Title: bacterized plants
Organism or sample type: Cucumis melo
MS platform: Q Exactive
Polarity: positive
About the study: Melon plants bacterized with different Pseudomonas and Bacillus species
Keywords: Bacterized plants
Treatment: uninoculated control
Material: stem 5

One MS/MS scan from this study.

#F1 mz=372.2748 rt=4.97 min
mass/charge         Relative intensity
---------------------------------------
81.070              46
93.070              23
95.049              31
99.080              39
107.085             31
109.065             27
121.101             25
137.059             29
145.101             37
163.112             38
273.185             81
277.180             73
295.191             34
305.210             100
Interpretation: Ion C20H38NO5+, likely [M+NH4]+ of C20H34O5; structure open.
Structure candidates for C20H34O5 [M+NH4]+, most likely first: alprostadil, CCCCCC(O)C=CC1C(O)CC(=O)C1CCCCCCC(=O)O, p=0.08; CCOC(=O)CCCCCCCC(O)C=CC1C(O)CC(=O)C1CC, p=0.04; CC=CCCCCCCCCCC1(OC)C=CC(CC(=O)OC)OO1, p=0.04; something else, p=0.84
Peaks: m/z 305.210 C19H29O3+ loss of CH9NO2; m/z 295.191 C17H27O4+ loss of C3H11NO; m/z 277.180 C17H25O3+ loss of C3H13NO2; m/z 273.185 C18H25O2+ loss of C2H13NO3; m/z 163.112 C11H15O+; m/z 145.101 C11H13+; m/z 137.059 C8H9O2+; m/z 121.101 C9H13+; m/z 109.065 C7H9O+; m/z 107.085 C8H11+; m/z 99.080 C6H11O+; m/z 95.049 C6H7O+; m/z 93.070 C7H9+; m/z 81.070 C6H9+
